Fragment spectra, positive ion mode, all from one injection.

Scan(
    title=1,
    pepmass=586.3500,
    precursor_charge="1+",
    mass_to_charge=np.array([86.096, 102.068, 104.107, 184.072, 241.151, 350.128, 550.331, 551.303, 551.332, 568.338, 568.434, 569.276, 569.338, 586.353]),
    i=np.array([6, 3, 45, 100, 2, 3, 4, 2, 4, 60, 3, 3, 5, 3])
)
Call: [M+H]+ of PC 22:4, C30H52NO8P. (p = 0.91).

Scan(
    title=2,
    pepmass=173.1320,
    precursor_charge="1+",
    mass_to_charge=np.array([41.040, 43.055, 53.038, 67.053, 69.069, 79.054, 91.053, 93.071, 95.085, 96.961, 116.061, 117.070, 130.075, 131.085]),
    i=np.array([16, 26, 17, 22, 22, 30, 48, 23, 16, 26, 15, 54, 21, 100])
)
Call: Ion formula C13H17+; adduct and structure open. (p = 0.99).

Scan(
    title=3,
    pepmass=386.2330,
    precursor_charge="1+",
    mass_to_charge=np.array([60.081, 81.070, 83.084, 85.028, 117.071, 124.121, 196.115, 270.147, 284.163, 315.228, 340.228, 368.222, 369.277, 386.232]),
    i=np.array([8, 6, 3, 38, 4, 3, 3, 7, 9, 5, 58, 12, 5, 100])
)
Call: Ion C23H32NO4+, likely [M+H]+ of C23H31NO4; structure open. (p = 0.82).

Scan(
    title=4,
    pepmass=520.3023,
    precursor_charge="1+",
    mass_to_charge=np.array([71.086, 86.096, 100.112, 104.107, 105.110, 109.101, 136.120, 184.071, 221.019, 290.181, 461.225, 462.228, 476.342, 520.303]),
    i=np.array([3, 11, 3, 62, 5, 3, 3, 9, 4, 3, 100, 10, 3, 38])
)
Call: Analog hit: LPC 14:0 | [M+Na]+ | delta +30.0106 | +CH2O. Formula C23H48NO8P, [M+Na]+. The link is tentative.

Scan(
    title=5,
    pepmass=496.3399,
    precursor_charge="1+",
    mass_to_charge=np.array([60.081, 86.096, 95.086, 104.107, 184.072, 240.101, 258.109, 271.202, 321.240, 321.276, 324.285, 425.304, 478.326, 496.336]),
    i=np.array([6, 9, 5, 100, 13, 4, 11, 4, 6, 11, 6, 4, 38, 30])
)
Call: Ion formula C24H51NO7P+; adduct and structure open. Likely class: Glycerophospholipids. (p = 1.00).

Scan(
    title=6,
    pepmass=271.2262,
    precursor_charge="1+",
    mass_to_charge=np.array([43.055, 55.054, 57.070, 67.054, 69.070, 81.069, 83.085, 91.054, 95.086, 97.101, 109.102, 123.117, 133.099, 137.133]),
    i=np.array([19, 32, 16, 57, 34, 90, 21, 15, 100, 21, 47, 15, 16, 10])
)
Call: Ion formula C16H31O3+; adduct and structure open. (p = 0.99).
Candidates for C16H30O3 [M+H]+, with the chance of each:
  0.23 9-Oxohexadecanoic acid, CCCCCCCC(=O)CCCCCCCC(=O)O
  0.05 10-keto palmitic acid, CCCCCCC(=O)CCCCCCCCC(=O)O
  0.72 not listed

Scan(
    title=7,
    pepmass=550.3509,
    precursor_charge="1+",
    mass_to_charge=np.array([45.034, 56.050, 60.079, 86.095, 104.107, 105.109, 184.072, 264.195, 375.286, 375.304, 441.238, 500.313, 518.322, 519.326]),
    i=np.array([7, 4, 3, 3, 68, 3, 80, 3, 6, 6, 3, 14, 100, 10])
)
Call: Ion formula C27H53NO8P+; adduct and structure open. Likely class: Glycerophospholipids. (p = 0.99).

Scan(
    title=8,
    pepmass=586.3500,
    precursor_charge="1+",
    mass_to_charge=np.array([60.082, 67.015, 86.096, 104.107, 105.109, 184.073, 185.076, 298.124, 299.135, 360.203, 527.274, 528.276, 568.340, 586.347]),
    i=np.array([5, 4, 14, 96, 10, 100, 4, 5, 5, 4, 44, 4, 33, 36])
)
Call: [M+H]+ of PC 22:4, C30H52NO8P. (p = 0.91).

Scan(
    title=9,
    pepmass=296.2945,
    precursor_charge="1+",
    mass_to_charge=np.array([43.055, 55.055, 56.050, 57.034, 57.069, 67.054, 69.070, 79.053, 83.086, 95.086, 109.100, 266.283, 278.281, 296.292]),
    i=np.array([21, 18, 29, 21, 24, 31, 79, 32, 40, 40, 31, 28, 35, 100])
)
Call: Ion formula C19H38NO+; adduct and structure open. (p = 1.00).

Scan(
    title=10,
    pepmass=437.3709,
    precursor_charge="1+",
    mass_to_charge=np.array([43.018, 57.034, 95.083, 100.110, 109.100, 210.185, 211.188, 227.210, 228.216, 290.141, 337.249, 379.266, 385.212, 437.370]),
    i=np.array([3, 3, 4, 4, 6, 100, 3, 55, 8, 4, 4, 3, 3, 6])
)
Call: Ion formula C26H49N2O3+; adduct and structure open. (p = 0.98).

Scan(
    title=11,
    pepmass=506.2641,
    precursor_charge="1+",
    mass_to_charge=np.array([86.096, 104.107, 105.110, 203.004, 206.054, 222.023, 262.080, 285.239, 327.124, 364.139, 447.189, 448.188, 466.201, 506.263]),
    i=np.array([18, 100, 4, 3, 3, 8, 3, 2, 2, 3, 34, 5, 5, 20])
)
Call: [M+K]+ of C22H46NO7P. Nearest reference: LPC 14:0; the fit is partial. The spectrum gives chain length, not branching or attachment site. (lysophosphatidylcholine).

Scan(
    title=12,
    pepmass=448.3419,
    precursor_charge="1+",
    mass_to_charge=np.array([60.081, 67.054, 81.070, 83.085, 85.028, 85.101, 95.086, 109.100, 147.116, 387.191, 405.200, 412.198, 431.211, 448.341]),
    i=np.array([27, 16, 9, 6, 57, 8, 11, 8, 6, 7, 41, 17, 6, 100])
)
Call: Ion formula C27H46NO4+; adduct and structure open. (p = 0.98).

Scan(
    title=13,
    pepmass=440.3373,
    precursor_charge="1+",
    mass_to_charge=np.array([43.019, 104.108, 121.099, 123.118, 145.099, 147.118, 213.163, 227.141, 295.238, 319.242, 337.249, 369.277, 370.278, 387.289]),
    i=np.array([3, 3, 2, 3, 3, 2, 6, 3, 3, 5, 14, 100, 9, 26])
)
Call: [M+NH4]+ of C25H42O5. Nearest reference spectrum Cholic Acid, Methyl Ester, COC(=O)CCC(C)C1CCC2C3C(O)CC4CC(O)CCC4(C)C3CC(O)C12C; the fit is partial, so an isomer is as likely. (Steroids and steroid derivatives).

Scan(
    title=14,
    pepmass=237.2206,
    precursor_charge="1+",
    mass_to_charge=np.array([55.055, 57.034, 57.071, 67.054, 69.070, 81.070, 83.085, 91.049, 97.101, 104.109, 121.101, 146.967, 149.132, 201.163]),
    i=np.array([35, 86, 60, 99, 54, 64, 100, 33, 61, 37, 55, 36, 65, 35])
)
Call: Ion formula C16H29O+; adduct and structure open. (p = 1.00).

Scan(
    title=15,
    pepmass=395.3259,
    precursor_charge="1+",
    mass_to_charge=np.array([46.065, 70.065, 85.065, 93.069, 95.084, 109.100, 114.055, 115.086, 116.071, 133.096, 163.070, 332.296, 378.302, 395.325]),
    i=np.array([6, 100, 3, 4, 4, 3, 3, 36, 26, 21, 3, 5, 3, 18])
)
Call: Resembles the [M+H]+ spectrum of FA 17:1 amide of ornithine (m/z 383.3268); the precursor differs by +C. So [M+H]+ of C23H42N2O3. Treat the relationship as a lead only.

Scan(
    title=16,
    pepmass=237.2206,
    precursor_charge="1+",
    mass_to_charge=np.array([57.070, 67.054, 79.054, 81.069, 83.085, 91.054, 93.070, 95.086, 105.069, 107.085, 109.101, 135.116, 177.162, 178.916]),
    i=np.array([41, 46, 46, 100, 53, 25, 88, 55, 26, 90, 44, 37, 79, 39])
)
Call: Precursor ion composition C16H29O+; no structure assigned.

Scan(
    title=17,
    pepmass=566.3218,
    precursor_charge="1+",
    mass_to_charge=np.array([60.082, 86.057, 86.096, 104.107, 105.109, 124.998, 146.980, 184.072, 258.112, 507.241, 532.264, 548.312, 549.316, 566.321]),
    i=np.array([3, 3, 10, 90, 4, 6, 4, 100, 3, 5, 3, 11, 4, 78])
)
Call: Ion formula C28H50NNaO7P+; adduct and structure open. Likely class: Glycerophospholipids. (p = 0.98).

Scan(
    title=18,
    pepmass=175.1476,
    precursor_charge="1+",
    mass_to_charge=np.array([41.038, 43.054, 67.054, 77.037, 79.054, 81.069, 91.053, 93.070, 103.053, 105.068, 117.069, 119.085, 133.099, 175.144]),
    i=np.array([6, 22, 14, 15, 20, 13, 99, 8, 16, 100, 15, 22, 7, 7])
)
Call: Ion formula C13H19+; adduct and structure open. (p = 1.00).

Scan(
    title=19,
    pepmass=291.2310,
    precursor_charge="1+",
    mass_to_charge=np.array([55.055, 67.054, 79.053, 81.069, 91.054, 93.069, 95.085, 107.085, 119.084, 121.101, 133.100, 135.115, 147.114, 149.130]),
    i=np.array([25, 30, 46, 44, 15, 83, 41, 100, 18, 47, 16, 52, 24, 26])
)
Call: Ion formula C19H31O2+; adduct and structure open. Likely class: Fatty Acyls. (p = 1.00).

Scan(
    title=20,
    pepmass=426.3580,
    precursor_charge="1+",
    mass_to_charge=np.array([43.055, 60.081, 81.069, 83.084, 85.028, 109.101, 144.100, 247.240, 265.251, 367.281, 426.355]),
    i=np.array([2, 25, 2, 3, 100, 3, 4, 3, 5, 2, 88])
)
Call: [M+H]+ of CAR 18:1, C25H47NO4 (rule-based lipid annotation). The chain is known only by its carbons and double bonds.

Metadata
Sample origin: Homo sapiens
Instrument: 6545 Q-TOF LC/MS
Study: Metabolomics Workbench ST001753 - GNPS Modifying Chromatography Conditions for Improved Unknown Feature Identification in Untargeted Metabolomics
Keywords: GNPS
